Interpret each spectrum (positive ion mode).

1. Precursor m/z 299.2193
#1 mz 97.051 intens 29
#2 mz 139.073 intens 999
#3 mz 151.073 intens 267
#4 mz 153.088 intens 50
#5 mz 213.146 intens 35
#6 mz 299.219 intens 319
C13H27N6O2+; most likely C13H26N6O2 as [M+H]+. No structure assigned. Class: Triazines. Estimated probability 0.98. RT 3.9 min.
Possible structures for C13H26N6O2 [M+H]+ (probability): 2-N,4-N-bis(butoxymethyl)-1,3,5-triazine-2,4,6-triamine, CCCCOCNc1nc(N)nc(NCOCCCC)n1, p=42%; 2-N,2-N-bis(butoxymethyl)-1,3,5-triazine-2,4,6-triamine, CCCCOCN(COCCCC)c1nc(N)nc(N)n1, p=22%; something else, p=36%

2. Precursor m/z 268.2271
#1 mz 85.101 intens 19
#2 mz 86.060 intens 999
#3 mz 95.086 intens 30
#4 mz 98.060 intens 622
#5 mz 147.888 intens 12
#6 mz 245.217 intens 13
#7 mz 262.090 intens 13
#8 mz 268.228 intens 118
Ion formula C16H30NO2+; adduct and structure open. Estimated probability 0.99. RT 5.6 min.
Peaks: 86.060 C4H8NO+ loss of C12H22O; 98.060 C5H8NO+ loss of C11H22O; 268.228 C16H30NO2+ (precursor)

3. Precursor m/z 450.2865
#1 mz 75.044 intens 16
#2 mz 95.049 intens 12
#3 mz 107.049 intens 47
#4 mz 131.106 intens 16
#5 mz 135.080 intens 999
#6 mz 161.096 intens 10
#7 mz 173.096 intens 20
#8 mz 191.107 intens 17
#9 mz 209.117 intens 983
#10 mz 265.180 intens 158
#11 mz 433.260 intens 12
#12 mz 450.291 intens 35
C25H40NO6+; most likely C25H36O6 as [M+NH4]+. No structure assigned. Estimated probability 0.99. RT 5.2 min.
Possible structures for C25H36O6 [M+NH4]+ (probability): CCCCOCC(O)COc1ccc(C(C)(C)c2ccc(OCC(O)CO)cc2)cc1, p=46%; something else, p=54%
Peaks: 107.049 C7H7O+; 135.080 C9H11O+; 209.117 C12H17O3+; 265.180 C16H25O3+ loss of C9H15NO3

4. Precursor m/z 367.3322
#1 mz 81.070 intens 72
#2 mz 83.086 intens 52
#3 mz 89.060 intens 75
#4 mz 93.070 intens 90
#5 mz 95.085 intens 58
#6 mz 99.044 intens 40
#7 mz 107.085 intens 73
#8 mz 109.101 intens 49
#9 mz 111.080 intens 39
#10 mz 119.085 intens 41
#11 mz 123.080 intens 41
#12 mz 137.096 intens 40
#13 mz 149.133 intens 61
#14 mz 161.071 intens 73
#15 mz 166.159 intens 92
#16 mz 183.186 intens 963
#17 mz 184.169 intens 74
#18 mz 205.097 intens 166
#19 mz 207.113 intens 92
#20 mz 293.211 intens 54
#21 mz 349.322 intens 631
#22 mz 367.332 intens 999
Ion formula C22H43N2O2+; adduct and structure open. Estimated probability 0.98. RT 5.0 min.
Peaks: 81.070 C6H9+; 83.086 C6H11+; 93.070 C7H9+; 95.085 C7H11+; 99.044 C5H7O2+; 107.085 C8H11+; 109.101 C8H13+; 111.080 C7H11O+; 119.085 C9H11+; 123.080 C8H11O+; 137.096 C9H13O+; 149.133 C11H17+; 166.159 C11H20N+; 183.186 C11H23N2+ loss of C11H20O2; 184.169 C11H22NO+ loss of C11H21NO; 349.322 C22H41N2O+ loss of H2O; 367.332 C22H43N2O2+ (precursor)

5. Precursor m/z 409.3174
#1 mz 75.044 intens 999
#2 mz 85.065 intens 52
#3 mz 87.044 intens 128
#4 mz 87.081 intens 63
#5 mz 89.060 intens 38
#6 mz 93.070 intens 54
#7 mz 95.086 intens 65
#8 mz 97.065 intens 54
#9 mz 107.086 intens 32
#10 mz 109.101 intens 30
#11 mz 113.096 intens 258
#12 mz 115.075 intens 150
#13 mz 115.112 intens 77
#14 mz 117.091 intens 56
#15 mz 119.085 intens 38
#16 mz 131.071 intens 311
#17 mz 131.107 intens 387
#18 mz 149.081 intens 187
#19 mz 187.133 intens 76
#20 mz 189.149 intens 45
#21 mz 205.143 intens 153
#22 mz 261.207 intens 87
C21H45O7+; most likely C21H44O7 as [M+H]+. No structure assigned. Estimated probability 0.93. RT 5.7 min.
Peaks: 75.044 C3H7O2+; 85.065 C5H9O+; 87.044 C4H7O2+; 87.081 C5H11O+; 93.070 C7H9+; 95.086 C7H11+; 97.065 C6H9O+; 113.096 C7H13O+; 115.075 C6H11O2+; 115.112 C7H15O+; 117.091 C6H13O2+; 131.071 C6H11O3+; 131.107 C7H15O2+; 149.081 C6H13O4+; 187.133 C10H19O3+; 189.149 C10H21O3+; 205.143 C10H21O4+; 261.207 C14H29O4+ loss of C7H16O3

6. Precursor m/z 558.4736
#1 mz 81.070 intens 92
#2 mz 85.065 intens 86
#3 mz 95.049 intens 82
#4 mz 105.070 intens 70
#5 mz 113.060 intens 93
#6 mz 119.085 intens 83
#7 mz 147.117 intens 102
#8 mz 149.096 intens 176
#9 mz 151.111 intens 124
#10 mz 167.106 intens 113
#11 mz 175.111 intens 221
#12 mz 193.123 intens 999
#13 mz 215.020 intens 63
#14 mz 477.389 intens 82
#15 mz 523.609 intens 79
Formula C32H60O6 ([M+NH4]+), rings plus double bonds: 3. No structure assigned. RT 9.0 min.
Peaks: 81.070 C6H9+; 85.065 C5H9O+; 95.049 C6H7O+; 105.070 C8H9+; 113.060 C6H9O2+; 119.085 C9H11+; 147.117 C11H15+; 149.096 C10H13O+; 151.111 C10H15O+; 167.106 C10H15O2+; 175.111 C12H15O+; 193.123 C12H17O2+

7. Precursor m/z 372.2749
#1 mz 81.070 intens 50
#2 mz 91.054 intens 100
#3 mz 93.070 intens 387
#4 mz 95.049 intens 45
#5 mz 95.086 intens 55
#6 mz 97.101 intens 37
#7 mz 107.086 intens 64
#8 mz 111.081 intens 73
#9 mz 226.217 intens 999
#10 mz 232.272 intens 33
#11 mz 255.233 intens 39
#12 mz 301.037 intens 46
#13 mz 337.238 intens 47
Ion formula C20H38NO5+; adduct and structure open. Estimated probability 0.95. RT 5.7 min.
Peaks: 81.070 C6H9+; 91.054 C7H7+; 93.070 C7H9+; 95.049 C6H7O+; 95.086 C7H11+; 107.086 C8H11+; 111.081 C7H11O+; 226.217 C14H28NO+ loss of C6H10O4; 337.238 C20H33O4+ loss of H2O + NH3

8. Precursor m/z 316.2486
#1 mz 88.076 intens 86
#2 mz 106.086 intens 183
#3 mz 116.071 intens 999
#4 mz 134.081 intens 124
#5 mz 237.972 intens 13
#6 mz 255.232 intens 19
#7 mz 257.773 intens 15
Ion formula C17H34NO4+; adduct and structure open. Class: Fatty Acyls. Estimated probability 1.00. RT 5.9 min.
Peaks: 88.076 C4H10NO+; 106.086 C4H12NO2+; 116.071 C5H10NO2+; 134.081 C5H12NO3+ loss of C12H22O

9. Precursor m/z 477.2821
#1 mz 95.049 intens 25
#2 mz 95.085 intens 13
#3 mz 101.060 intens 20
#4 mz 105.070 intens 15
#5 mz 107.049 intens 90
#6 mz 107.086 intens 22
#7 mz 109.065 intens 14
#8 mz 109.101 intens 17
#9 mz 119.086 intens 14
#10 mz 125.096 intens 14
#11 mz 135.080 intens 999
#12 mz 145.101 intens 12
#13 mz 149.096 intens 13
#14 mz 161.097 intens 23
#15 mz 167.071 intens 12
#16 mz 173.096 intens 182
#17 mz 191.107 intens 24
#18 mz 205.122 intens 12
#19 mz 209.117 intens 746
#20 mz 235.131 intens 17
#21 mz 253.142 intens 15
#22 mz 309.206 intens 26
Ion formula C27H41O7+; adduct and structure open. Class: Benzene and substituted derivatives. Estimated probability 1.00. RT 5.1 min.
Peaks: 107.049 C7H7O+; 135.080 C9H11O+; 173.096 C12H13O+; 209.117 C12H17O3+

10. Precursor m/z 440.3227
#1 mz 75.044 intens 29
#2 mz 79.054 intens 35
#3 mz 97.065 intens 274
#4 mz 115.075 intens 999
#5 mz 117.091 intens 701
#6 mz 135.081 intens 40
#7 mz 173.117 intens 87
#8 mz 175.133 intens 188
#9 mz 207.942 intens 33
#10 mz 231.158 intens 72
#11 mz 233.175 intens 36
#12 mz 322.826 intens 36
C21H46NO8+; most likely C21H42O8 as [M+NH4]+. No structure assigned. Class: Organooxygen compounds. Estimated probability 0.98. RT 4.1 min.
Possible structures for C21H42O8 [M+NH4]+ (probability): CC(O)COC(C)COC(C)COC(C)COC(C)COC(C)COCC1CO1 (in silico), p=13%; something else, p=87%
Peaks: 97.065 C6H9O+; 115.075 C6H11O2+; 117.091 C6H13O2+; 135.081 C9H11O+; 173.117 C9H17O3+; 175.133 C9H19O3+

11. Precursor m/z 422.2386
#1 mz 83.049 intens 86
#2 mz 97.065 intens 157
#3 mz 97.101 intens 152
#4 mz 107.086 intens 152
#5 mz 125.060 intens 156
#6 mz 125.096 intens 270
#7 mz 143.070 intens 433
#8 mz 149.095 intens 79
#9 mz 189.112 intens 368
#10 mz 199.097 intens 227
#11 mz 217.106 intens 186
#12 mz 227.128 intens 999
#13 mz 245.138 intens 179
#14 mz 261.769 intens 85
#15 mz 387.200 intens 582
Tentative composition C19H36NO9+. RT 3.9 min.
Peaks: 83.049 C5H7O+; 97.065 C6H9O+; 97.101 C7H13+; 107.086 C8H11+; 125.060 C7H9O2+; 125.096 C8H13O+; 143.070 C7H11O3+; 149.095 C10H13O+; 189.112 C9H17O4+; 199.097 C10H15O4+; 227.128 C12H19O4+ loss of C7H17NO5; 245.138 C12H21O5+ loss of C7H15NO4; 387.200 C19H31O8+ loss of H2O + NH3

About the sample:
Organism listed for the study: Homo sapiens
Instrument: Q Exactive
Material: surface swab
Setting: house
Extract: ethanol
Title: Homechem LCMS data
MassIVE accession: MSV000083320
